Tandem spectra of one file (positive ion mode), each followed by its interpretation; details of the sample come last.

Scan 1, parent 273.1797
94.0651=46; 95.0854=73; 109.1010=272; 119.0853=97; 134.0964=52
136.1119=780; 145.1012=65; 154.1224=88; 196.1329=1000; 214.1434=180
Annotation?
Ion C13H25N2O4+, likely [M+NH4]+ of C13H21NO4; structure open. tR 464 s.

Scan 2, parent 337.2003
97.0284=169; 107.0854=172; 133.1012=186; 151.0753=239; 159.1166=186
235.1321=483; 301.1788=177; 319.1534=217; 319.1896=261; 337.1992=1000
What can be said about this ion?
The ion is C19H29O5+. tR 464 s.

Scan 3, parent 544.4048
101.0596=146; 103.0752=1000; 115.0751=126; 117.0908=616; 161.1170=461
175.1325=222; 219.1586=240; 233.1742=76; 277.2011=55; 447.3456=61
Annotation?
Ion C26H58NO10+, likely [M+NH4]+ of C26H54O10; structure open. tR 466 s.
Possible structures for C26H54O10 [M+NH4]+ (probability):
- CC(O)COC(C)COC(C)COC(C)COC(C)COC(C)COC(C)COC(C)COCCO (in silico), p=0.13
- CC(CO)OCC(C)OCC(C)OCC(C)OCC(C)OCC(C)OCC(C)OCC(C)OCCO (in silico), p=0.08
- other, p=0.79

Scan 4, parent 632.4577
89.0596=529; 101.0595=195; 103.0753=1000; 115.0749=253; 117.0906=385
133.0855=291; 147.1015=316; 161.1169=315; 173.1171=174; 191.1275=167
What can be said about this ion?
Ion C30H66NO12+, likely [M+NH4]+ of C30H62O12; structure open. Class: Organooxygen compounds. tR 466 s.

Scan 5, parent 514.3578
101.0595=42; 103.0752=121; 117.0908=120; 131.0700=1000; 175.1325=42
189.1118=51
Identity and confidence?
Ion C24H52NO10+, likely [M+NH4]+ of C24H48O10; structure open. Class: Organooxygen compounds. tR 470 s.
Possible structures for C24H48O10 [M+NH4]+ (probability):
- CC(O)COC(C)COC(C)COC(C)COC(C)COC(C)COC(C)COC(C)C(=O)O (in silico), p=0.13
- CC(O)COC(C)COC(C)COC(C)COC(C)COC(C)COC(C)COCCC(=O)O, p=0.10
- CC(O)COC(C)COC(C)COC(C)C(=O)OC(C)COC(C)COC(C)COC(C)CO, p=0.04
- other, p=0.73

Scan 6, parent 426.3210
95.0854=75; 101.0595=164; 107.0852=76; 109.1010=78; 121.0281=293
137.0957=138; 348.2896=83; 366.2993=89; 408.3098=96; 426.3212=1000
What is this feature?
The ion is C24H44NO5+. tR 471 s.

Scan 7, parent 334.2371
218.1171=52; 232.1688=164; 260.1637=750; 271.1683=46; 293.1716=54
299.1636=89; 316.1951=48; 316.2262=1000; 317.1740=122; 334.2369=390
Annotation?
The ion is C20H32NO3+. tR 474 s.

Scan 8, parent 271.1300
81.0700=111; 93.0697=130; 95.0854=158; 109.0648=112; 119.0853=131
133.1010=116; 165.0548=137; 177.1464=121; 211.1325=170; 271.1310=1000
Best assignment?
Ion C15H20NaO3+, likely [M+Na]+ of C15H20O3; structure open. tR 477 s.

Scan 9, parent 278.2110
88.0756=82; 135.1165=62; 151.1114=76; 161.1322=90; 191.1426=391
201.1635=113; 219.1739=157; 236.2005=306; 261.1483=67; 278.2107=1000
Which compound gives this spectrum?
Best ion formula, uncertain: C17H28NO2+. tR 480 s.

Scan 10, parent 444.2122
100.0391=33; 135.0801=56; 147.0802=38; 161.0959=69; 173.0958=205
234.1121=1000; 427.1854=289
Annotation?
The ion is C23H30N3O6+. Class: Benzene and substituted derivatives. tR 481 s.

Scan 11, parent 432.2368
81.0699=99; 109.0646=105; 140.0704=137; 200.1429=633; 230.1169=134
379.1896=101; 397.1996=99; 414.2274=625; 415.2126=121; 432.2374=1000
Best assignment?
The ion is C24H34NO6+. tR 483 s.

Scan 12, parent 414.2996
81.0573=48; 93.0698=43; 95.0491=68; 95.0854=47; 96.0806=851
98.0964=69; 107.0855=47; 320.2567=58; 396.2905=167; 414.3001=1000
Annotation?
The ion is C26H40NO3+. tR 484 s.

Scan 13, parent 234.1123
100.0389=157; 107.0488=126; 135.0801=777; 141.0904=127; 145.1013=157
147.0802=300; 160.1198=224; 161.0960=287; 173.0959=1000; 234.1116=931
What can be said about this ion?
The ion is C13H16NO3+. tR 485 s.

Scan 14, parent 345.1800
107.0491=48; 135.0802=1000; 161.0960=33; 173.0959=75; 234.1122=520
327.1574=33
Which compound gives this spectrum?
The ion is C19H25N2O4+. tR 485 s.

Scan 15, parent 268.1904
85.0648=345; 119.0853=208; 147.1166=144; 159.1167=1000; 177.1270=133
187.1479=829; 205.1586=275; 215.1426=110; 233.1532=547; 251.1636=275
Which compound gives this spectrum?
Ion C15H26NO3+, likely [M+NH4]+ of C15H22O3; structure open. Class: Prenol lipids. tR 486 s.

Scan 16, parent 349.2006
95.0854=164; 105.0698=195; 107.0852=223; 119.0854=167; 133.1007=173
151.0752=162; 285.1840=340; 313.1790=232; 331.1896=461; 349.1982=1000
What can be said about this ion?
Not annotated. tR 489 s.

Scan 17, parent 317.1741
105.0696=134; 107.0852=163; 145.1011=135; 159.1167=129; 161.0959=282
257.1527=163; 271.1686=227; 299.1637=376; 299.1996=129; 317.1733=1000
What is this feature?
The ion is C19H25O4+. tR 490 s.

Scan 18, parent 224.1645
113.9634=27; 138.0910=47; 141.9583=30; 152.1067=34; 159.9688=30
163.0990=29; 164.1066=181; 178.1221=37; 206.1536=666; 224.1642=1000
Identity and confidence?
Ion C13H22NO2+, likely [M+H]+ of C13H21NO2; structure open. tR 490 s.

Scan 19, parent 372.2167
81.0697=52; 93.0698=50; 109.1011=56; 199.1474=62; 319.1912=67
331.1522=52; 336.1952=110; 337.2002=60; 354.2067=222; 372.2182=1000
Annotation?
The ion is C22H30NO4+. tR 491 s.

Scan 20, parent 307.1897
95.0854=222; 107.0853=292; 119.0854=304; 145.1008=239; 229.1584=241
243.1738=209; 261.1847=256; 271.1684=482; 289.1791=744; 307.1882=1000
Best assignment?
Level 3: related to the [M+H]+ ion of parthenolide, C=C1C(=O)OC2C1CCC(C)=CCCC1(C)OC21, with +C3H6O (+58.0419 Da). (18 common, 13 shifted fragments) That gives C18H26O4 ([M+H]+). The formula is firmer than the structure. tR 492 s.
